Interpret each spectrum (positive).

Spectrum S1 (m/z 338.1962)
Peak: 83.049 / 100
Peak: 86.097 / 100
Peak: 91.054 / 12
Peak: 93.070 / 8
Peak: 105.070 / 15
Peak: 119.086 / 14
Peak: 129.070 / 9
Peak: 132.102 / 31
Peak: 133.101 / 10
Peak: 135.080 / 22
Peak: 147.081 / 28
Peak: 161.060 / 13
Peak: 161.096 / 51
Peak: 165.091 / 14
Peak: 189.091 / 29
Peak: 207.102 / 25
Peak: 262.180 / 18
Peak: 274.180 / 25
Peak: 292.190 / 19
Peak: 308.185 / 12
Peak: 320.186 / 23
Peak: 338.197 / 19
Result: Composition C18H28NO5+; not identified further. (p = 1.00). RT = 523 s.
Chance of each structure for C18H27NO5 [M+H]+: CCC(C)C(NC(=O)CC1CCC(=O)C1CC=CCC=O)C(=O)O 12%; not listed 88%
Peaks: 338.197 C18H28NO5+ (precursor); 320.186 C18H26NO4+ loss of H2O; 308.185 C17H26NO4+ loss of CH2O; 292.190 C17H26NO3+ loss of CH2O2; 274.180 C17H24NO2+ loss of CH2O2 + H2O; 262.180 C16H24NO2+ loss of C2H4O3; 207.102 C12H15O3+; 189.091 C12H13O2+; 165.091 C10H13O2+; 161.096 C11H13O+; 161.060 C10H9O2+; 147.081 C10H11O+; 135.080 C9H11O+; 133.101 C10H13+; 132.102 C6H14NO2+; 129.070 C10H9+; 119.086 C9H11+; 105.070 C8H9+; 93.070 C7H9+; 91.054 C7H7+; 86.097 C5H12N+; 83.049 C5H7O+

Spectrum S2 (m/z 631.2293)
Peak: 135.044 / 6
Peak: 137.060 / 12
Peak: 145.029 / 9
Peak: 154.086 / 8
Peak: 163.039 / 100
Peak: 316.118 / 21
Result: Composition C34H35N2O10+; not identified further. (p = 0.99). RT = 526 s.
Chance of each structure for C17H17NO5 [2M+H]+: O=C(C=Cc1ccc(O)c(O)c1)NCCc1ccc(O)c(O)c1 30%; not listed 70%
Peaks: 316.118 C17H18NO5+; 163.039 C9H7O3+; 154.086 C8H12NO2+; 145.029 C9H5O2+; 137.060 C8H9O2+; 135.044 C8H7O2+

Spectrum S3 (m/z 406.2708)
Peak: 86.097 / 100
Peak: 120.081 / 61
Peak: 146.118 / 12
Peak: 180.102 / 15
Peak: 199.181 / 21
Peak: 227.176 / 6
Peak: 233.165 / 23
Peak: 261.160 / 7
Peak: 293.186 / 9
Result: Likely formula C22H35N3O4 ([M+H]+, ion C22H36N3O4+). (p = 1.00). RT = 526 s.
Chance of each structure for C22H35N3O4 [M+H]+: COC(=O)C(Cc1ccccc1)NC(=O)C(CC(C)C)NC(=O)C(N)CC(C)C (in silico) 19%; not listed 81%
Peaks: 293.186 C16H25N2O3+; 261.160 C15H21N2O2+; 233.165 C14H21N2O+; 227.176 C12H23N2O2+; 199.181 C11H23N2O+; 180.102 C10H14NO2+; 146.118 C7H16NO2+; 120.081 C8H10N+; 86.097 C5H12N+

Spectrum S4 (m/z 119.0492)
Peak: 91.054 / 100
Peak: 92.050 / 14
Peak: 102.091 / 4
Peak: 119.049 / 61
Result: Composition C8H7O+; not identified further. (p = 0.99). RT = 526 s.
Chance of each structure for C8H8O2 [M+H-H2O]+: Phenylacetic acid, O=C(O)Cc1ccccc1 13%; not listed 87%
Peaks: 119.049 C8H7O+ (precursor); 91.054 C7H7+ loss of CO

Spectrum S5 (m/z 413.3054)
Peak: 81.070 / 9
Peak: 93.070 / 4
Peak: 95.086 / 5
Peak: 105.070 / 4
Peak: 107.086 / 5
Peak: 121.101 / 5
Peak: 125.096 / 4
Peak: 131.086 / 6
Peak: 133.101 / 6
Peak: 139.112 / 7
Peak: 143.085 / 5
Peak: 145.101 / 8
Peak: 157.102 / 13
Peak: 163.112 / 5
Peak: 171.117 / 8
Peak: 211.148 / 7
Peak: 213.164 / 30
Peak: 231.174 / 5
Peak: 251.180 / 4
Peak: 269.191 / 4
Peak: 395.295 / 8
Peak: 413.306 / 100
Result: Composition C27H41O3+; not identified further. (p = 1.00). RT = 528 s.
Peaks: 413.306 C27H41O3+ (precursor); 395.295 C27H39O2+ loss of H2O; 269.191 C19H25O+; 251.180 C19H23+; 231.174 C16H23O+; 213.164 C16H21+; 211.148 C16H19+; 171.117 C13H15+; 163.112 C11H15O+; 157.102 C12H13+; 145.101 C11H13+; 143.085 C11H11+; 139.112 C9H15O+; 133.101 C10H13+; 131.086 C10H11+; 125.096 C8H13O+; 121.101 C9H13+; 107.086 C8H11+; 105.070 C8H9+; 95.086 C7H11+; 93.070 C7H9+; 81.070 C6H9+

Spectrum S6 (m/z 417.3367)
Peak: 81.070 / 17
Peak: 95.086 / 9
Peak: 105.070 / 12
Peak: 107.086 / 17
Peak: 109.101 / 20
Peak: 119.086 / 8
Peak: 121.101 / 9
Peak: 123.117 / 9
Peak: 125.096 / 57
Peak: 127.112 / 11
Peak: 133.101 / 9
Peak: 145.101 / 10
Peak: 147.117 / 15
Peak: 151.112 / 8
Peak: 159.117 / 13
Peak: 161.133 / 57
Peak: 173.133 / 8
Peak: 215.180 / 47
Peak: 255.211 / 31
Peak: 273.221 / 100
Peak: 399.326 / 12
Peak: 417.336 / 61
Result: Composition C27H45O3+; not identified further. (p = 1.00). RT = 528 s.
Peaks: 417.336 C27H45O3+ (precursor); 399.326 C27H43O2+ loss of H2O; 273.221 C19H29O+; 255.211 C19H27+; 215.180 C16H23+; 173.133 C13H17+; 161.133 C12H17+; 159.117 C12H15+; 151.112 C10H15O+; 147.117 C11H15+; 145.101 C11H13+; 133.101 C10H13+; 127.112 C8H15O+; 125.096 C8H13O+; 123.117 C9H15+; 121.101 C9H13+; 119.086 C9H11+; 109.101 C8H13+; 107.086 C8H11+; 105.070 C8H9+; 95.086 C7H11+; 81.070 C6H9+

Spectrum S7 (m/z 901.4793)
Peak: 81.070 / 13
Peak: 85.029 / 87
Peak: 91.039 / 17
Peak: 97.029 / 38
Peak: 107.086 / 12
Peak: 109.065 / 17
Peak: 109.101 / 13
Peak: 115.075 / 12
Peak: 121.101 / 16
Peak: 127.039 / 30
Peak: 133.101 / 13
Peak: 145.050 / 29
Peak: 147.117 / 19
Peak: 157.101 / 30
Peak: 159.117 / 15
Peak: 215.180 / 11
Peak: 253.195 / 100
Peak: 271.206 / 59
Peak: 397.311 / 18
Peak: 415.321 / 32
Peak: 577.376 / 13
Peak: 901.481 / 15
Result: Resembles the [M+H-H2O]+ spectrum of Protodeltonin (CC(CCC1(O)OC2CC3C4CC=C5CC(OC6OC(CO)C(OC7OC(CO)C(O)C(O)C7O)C(O)C6OC6OC(C)C(O)C(O)C6O)CCC5(C)C4CCC3(C)C2C1C)COC1OC(CO)C(O)C(O)C1O, m/z 1047.5371); the precursor differs by -C6H10O4. Ion formula C45H73O18+. Treat the relationship as a lead only. RT = 528 s.
Peaks: 901.481 C45H73O18+ (precursor); 415.321 C27H43O3+; 397.311 C27H41O2+; 271.206 C19H27O+; 253.195 C19H25+; 159.117 C12H15+; 157.101 C12H13+; 147.117 C11H15+; 145.050 C6H9O4+; 133.101 C10H13+; 127.039 C6H7O3+; 121.101 C9H13+; 115.075 C6H11O2+; 109.101 C8H13+; 109.065 C7H9O+; 107.086 C8H11+; 97.029 C5H5O2+; 85.029 C4H5O2+; 81.070 C6H9+

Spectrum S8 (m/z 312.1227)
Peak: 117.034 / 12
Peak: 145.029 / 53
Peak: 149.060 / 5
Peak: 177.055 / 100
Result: Composition C18H18NO4+; not identified further. (p = 1.00). RT = 529 s.
Peaks: 177.055 C10H9O3+; 149.060 C9H9O2+; 145.029 C9H5O2+; 117.034 C8H5O+

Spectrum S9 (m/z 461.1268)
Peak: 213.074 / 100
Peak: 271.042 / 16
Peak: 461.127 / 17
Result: Likely formula C17H26O13 ([M+Na]+, ion C17H26NaO13+). (p = 0.99). RT = 529 s.
Peaks: 461.127 C17H26NaO13+ (precursor); 271.042 C9H12NaO8+; 213.074 C8H14NaO5+

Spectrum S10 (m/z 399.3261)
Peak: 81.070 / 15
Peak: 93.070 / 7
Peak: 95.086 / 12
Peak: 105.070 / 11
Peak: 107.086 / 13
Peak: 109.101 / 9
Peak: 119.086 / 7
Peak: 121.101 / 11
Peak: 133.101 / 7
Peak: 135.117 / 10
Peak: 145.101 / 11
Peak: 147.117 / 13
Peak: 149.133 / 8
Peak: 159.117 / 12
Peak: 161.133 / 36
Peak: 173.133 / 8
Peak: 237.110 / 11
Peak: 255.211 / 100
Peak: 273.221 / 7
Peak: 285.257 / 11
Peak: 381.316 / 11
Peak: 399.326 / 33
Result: Composition C27H43O2+; not identified further. Likely class: Prenol lipids. (p = 1.00). RT = 530 s.
Peaks: 399.326 C27H43O2+ (precursor); 381.316 C27H41O+ loss of H2O; 285.257 C21H33+; 273.221 C19H29O+; 255.211 C19H27+; 173.133 C13H17+; 161.133 C12H17+; 159.117 C12H15+; 149.133 C11H17+; 147.117 C11H15+; 145.101 C11H13+; 135.117 C10H15+; 133.101 C10H13+; 121.101 C9H13+; 119.086 C9H11+; 109.101 C8H13+; 107.086 C8H11+; 105.070 C8H9+; 95.086 C7H11+; 93.070 C7H9+; 81.070 C6H9+

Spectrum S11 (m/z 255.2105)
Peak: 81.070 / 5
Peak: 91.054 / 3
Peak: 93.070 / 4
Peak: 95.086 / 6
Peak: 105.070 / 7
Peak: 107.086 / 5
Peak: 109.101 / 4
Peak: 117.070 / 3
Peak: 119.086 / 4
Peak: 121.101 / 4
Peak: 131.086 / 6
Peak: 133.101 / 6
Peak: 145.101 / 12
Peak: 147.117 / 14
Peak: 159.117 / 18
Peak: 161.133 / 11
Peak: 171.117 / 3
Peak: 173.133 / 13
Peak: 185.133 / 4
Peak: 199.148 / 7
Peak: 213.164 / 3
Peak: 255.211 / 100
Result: Composition C19H27+; not identified further. Likely class: Steroids and steroid derivatives. (p = 1.00) Possibly an in-source product of S6. RT = 530 s.
Peaks: 255.211 C19H27+ (precursor); 213.164 C16H21+ loss of C3H6; 199.148 C15H19+ loss of C4H8; 185.133 C14H17+ loss of C5H10; 173.133 C13H17+ loss of C6H10; 171.117 C13H15+ loss of C6H12; 161.133 C12H17+ loss of C7H10; 159.117 C12H15+ loss of C7H12; 147.117 C11H15+; 145.101 C11H13+; 133.101 C10H13+; 131.086 C10H11+; 121.101 C9H13+; 119.086 C9H11+; 117.070 C9H9+; 109.101 C8H13+; 107.086 C8H11+; 105.070 C8H9+; 95.086 C7H11+; 93.070 C7H9+; 91.054 C7H7+; 81.070 C6H9+

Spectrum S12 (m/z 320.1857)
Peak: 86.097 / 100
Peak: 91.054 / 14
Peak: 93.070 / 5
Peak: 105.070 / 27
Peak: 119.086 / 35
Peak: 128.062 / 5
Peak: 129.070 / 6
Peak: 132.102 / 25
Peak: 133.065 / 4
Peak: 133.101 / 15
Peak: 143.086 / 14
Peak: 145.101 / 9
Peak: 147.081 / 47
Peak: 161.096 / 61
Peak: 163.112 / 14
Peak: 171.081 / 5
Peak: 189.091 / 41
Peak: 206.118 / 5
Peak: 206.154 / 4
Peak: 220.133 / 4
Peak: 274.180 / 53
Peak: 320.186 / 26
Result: Level 3: related to the [M+H]+ ion of JA-L-Ile, CCC=CCC1C(=O)CCC1CC(=O)NC(C(=O)O)C(C)CC, with -H4 (-4.0313 Da). Likely C18H25NO4, observed as [M+H]+. Treat the relationship as a lead only. RT = 531 s.
Peaks: 320.186 C18H26NO4+ (precursor); 274.180 C17H24NO2+ loss of CH2O2; 206.118 C12H16NO2+; 189.091 C12H13O2+; 171.081 C12H11O+; 161.096 C11H13O+; 147.081 C10H11O+; 143.086 C11H11+; 133.101 C10H13+; 132.102 C6H14NO2+; 129.070 C10H9+; 119.086 C9H11+; 105.070 C8H9+; 93.070 C7H9+; 91.054 C7H7+; 86.097 C5H12N+

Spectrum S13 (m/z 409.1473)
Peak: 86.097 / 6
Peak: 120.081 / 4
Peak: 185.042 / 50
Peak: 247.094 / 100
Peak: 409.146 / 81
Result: Likely formula C18H26O9 ([M+Na]+, ion C18H26NaO9+). (p = 0.99). RT = 532 s.
Peaks: 409.146 C18H26NaO9+ (precursor); 247.094 C12H16NaO4+; 185.042 C6H10NaO5+

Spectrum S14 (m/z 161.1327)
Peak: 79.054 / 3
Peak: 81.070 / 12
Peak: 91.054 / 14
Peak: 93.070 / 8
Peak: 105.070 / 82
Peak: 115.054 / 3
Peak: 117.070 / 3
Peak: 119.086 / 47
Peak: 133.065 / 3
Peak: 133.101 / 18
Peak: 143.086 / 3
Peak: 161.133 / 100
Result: Composition C12H17+; not identified further. (p = 0.99). RT = 532 s.
Peaks: 161.133 C12H17+ (precursor); 133.101 C10H13+ loss of C2H4; 119.086 C9H11+ loss of C3H6; 117.070 C9H9+ loss of C3H8; 105.070 C8H9+ loss of C4H8; 93.070 C7H9+ loss of C5H8; 91.054 C7H7+ loss of C5H10; 81.070 C6H9+ loss of C6H8; 79.054 C6H7+ loss of C6H10

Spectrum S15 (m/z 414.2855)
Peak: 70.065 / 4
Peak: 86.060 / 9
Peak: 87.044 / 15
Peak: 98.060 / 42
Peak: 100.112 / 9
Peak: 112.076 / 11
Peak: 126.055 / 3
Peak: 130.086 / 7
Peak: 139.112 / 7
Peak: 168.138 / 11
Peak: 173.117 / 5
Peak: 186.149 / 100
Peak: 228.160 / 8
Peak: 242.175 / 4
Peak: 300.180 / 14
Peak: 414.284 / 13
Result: Likely formula C22H39NO6 ([M+H]+, ion C22H40NO6+). (p = 0.70). RT = 534 s.
Peaks: 414.284 C22H40NO6+ (precursor); 300.180 C15H26NO5+; 242.175 C13H24NO3+; 228.160 C12H22NO3+; 186.149 C10H20NO2+; 173.117 C9H17O3+; 168.138 C10H18NO+; 139.112 C9H15O+; 130.086 C6H12NO2+; 112.076 C6H10NO+; 100.112 C6H14N+; 98.060 C5H8NO+; 87.044 C4H7O2+; 86.060 C4H8NO+

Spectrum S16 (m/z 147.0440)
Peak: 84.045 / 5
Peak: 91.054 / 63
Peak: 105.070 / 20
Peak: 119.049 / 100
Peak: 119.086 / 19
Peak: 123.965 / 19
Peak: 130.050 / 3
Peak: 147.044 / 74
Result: Composition C9H7O2+; not identified further. (p = 1.00). RT = 535 s.
Peaks: 147.044 C9H7O2+ (precursor); 119.049 C8H7O+ loss of CO; 91.054 C7H7+ loss of C2O2

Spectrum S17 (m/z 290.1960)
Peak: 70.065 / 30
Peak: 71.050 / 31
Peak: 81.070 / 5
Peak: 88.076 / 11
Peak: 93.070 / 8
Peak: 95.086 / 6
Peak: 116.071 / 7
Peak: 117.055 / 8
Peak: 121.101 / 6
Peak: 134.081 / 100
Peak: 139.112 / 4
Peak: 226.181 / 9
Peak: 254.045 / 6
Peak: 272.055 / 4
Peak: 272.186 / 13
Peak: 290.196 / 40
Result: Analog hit: 3-hydroxynonanoyl proline | CCCCCCC(O)CC(=O)N1CCCC1C(=O)O | [M+H]+ | delta +18.0106 | +H2O. That gives C14H28NO5+. The link is tentative. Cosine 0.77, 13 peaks. RT = 535 s.
Peaks: 290.196 C14H28NO5+ (precursor); 272.186 C14H26NO4+ loss of H2O; 226.181 C13H24NO2+ loss of CH2O2 + H2O; 139.112 C9H15O+; 134.081 C5H12NO3+; 121.101 C9H13+; 116.071 C5H10NO2+; 95.086 C7H11+; 93.070 C7H9+; 88.076 C4H10NO+; 81.070 C6H9+; 70.065 C4H8N+

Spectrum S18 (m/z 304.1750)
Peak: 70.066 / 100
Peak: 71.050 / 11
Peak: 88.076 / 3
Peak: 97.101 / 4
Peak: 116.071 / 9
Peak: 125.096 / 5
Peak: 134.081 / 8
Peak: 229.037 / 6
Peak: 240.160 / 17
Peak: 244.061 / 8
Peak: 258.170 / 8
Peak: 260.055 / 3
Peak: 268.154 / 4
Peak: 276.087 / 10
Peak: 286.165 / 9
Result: Likely formula C14H25NO6 ([M+H]+, ion C14H26NO6+). Likely class: Fatty Acyls. (p = 0.97). RT = 535 s.
Chance of each structure for C14H25NO6 [M+H]+: O=C(O)CCCCCCCC(=O)NC(CCCO)C(=O)O (in silico) 11%; not listed 89%
Peaks: 286.165 C14H24NO5+ loss of H2O; 258.170 C13H24NO4+ loss of CH2O2; 240.160 C13H22NO3+ loss of CH2O2 + H2O; 134.081 C5H12NO3+; 125.096 C8H13O+; 116.071 C5H10NO2+; 97.101 C7H13+; 71.050 C4H7O+; 70.066 C4H8N+

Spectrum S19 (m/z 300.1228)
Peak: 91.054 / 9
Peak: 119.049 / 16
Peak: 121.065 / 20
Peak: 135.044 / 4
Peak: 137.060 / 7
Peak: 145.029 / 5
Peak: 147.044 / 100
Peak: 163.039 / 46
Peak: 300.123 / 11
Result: Composition C17H18NO4+; not identified further. Likely class: Cinnamic acids and derivatives. (p = 1.00). RT = 536 s.
Peaks: 300.123 C17H18NO4+ (precursor); 163.039 C9H7O3+; 147.044 C9H7O2+; 145.029 C9H5O2+; 137.060 C8H9O2+; 135.044 C8H7O2+; 121.065 C8H9O+; 119.049 C8H7O+; 91.054 C7H7+

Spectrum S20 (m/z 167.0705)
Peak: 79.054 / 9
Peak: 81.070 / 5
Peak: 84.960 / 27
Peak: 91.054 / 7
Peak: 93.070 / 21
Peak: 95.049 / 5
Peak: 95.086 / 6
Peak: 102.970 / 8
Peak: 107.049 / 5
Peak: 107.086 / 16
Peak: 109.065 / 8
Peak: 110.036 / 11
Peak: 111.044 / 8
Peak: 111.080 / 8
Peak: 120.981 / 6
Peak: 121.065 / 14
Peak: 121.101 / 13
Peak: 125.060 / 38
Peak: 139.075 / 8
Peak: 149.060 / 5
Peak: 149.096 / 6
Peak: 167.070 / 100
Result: Composition C9H11O3+; not identified further. (p = 1.00). RT = 538 s.
Peaks: 167.070 C9H11O3+ (precursor); 149.060 C9H9O2+ loss of H2O; 139.075 C8H11O2+ loss of CO; 125.060 C7H9O2+ loss of C2H2O; 121.065 C8H9O+ loss of CH2O2; 111.080 C7H11O+ loss of C2O2; 111.044 C6H7O2+ loss of C3H4O; 110.036 C6H6O2+•; 109.065 C7H9O+ loss of C2H2O2; 107.049 C7H7O+ loss of C2H4O2; 95.086 C7H11+ loss of C2O3; 95.049 C6H7O+ loss of C3H4O2; 93.070 C7H9+ loss of C2H2O3; 91.054 C7H7+ loss of C2H4O3; 81.070 C6H9+ loss of C3H2O3; 79.054 C6H7+ loss of C3H4O3

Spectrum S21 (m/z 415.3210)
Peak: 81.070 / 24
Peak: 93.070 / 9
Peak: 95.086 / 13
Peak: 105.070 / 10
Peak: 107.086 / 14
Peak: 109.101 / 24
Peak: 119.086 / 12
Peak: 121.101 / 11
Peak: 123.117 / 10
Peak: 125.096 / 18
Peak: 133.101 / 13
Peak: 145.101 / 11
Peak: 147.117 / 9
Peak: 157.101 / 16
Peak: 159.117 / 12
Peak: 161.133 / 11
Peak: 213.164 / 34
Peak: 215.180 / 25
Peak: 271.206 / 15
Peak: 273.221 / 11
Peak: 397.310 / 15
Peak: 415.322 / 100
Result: Composition C27H43O3+; not identified further. (p = 1.00). RT = 539 s.
Chance of each structure for C27H42O3 [M+H]+: CC1COC23OC4CC5C6CCC7CC(O)CCC7(C)C6CCC5(C)C4C2(C)C3C1 11%; C=C1C2C(CC3C4CCC5CC(O)CCC5(C)C4CCC32C)OC12CCC(C)CO2 8%; Pseudodiosgenin, CC1=C(CCC(C)CO)OC2CC3C4CC=C5CC(O)CCC5(C)C4CCC3(C)C12 4%; not listed 77%
Peaks: 415.322 C27H43O3+ (precursor); 397.310 C27H41O2+ loss of H2O; 273.221 C19H29O+; 271.206 C19H27O+; 215.180 C16H23+; 213.164 C16H21+; 161.133 C12H17+; 159.117 C12H15+; 157.101 C12H13+; 147.117 C11H15+; 145.101 C11H13+; 133.101 C10H13+; 125.096 C8H13O+; 123.117 C9H15+; 121.101 C9H13+; 119.086 C9H11+; 109.101 C8H13+; 107.086 C8H11+; 105.070 C8H9+; 95.086 C7H11+; 93.070 C7H9+; 81.070 C6H9+

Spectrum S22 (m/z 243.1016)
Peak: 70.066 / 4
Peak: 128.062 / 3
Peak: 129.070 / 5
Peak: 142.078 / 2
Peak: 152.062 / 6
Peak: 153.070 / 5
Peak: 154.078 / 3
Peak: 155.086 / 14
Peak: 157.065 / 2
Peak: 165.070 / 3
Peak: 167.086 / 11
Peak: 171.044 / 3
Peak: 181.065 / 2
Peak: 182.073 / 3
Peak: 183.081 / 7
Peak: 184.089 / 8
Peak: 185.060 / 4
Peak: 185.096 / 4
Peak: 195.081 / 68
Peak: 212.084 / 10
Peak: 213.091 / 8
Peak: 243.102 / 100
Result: Composition C15H15O3+; not identified further. (p = 0.99). RT = 540 s.
Peaks: 243.102 C15H15O3+ (precursor); 213.091 C14H13O2+ loss of CH2O; 212.084 C14H12O2+•; 195.081 C14H11O+ loss of CH4O2; 185.096 C13H13O+ loss of C2H2O2; 185.060 C12H9O2+ loss of C3H6O; 184.089 C13H12O+•; 183.081 C13H11O+ loss of C2H4O2; 171.044 C11H7O2+ loss of C4H8O; 167.086 C13H11+ loss of C2H4O3; 165.070 C13H9+ loss of C2H6O3; 155.086 C12H11+ loss of C3H4O3; 153.070 C12H9+ loss of C3H6O3; 129.070 C10H9+

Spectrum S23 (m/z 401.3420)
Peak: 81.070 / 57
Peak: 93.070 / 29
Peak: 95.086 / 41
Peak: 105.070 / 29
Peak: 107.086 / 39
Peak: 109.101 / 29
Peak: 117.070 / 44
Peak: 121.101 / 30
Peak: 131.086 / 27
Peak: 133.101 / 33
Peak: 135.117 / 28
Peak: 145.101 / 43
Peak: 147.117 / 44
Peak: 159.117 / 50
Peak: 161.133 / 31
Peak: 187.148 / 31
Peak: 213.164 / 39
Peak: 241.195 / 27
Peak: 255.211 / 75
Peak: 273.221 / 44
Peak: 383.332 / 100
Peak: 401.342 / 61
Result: Composition C27H45O2+; not identified further. (p = 1.00). RT = 542 s.
Peaks: 401.342 C27H45O2+ (precursor); 383.332 C27H43O+ loss of H2O; 273.221 C19H29O+; 255.211 C19H27+; 241.195 C18H25+; 213.164 C16H21+; 187.148 C14H19+; 161.133 C12H17+; 159.117 C12H15+; 147.117 C11H15+; 145.101 C11H13+; 135.117 C10H15+; 133.101 C10H13+; 131.086 C10H11+; 121.101 C9H13+; 117.070 C9H9+; 109.101 C8H13+; 107.086 C8H11+; 105.070 C8H9+; 95.086 C7H11+; 93.070 C7H9+; 81.070 C6H9+

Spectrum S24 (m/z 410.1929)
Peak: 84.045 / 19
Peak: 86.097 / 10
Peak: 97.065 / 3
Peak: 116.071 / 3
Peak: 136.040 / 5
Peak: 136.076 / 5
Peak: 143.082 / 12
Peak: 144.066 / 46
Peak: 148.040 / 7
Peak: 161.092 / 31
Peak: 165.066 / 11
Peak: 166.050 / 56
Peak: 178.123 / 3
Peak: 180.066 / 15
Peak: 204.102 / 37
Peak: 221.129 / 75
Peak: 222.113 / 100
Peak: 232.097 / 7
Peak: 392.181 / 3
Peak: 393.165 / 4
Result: Likely formula C19H27N3O7 ([M+H]+, ion C19H28N3O7+). (p = 0.72). RT = 543 s.
Peaks: 232.097 C13H14NO3+; 222.113 C12H16NO3+; 221.129 C12H17N2O2+; 204.102 C12H14NO2+; 180.066 C9H10NO3+; 166.050 C8H8NO3+; 165.066 C8H9N2O2+; 161.092 C6H13N2O3+; 148.040 C8H6NO2+; 144.066 C6H10NO3+; 143.082 C6H11N2O2+; 136.076 C8H10NO+; 136.040 C7H6NO2+; 86.097 C5H12N+; 84.045 C4H6NO+

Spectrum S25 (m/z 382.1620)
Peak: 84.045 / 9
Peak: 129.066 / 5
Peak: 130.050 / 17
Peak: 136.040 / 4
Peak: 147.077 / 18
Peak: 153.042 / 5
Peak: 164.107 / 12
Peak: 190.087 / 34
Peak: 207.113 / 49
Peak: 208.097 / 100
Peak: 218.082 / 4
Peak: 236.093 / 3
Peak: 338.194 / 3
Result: Likely formula C17H23N3O7 ([M+H]+, ion C17H24N3O7+). Likely class: Carboxylic acids and derivatives. (p = 0.98). RT = 544 s.
Peaks: 218.082 C12H12NO3+; 208.097 C11H14NO3+; 207.113 C11H15N2O2+; 190.087 C11H12NO2+; 164.107 C10H14NO+; 147.077 C5H11N2O3+; 130.050 C5H8NO3+; 129.066 C5H9N2O2+; 84.045 C4H6NO+

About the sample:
Species: Solanum lycopersicum
Acquired on: Q Exactive
Study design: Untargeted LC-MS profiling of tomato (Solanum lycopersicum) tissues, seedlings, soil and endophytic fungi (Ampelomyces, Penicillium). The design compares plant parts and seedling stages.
Extract: methanol-water (1:1)
Material: Locular Tissue
Method: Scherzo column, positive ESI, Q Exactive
Project: Tomato Endophyte Positive Mode
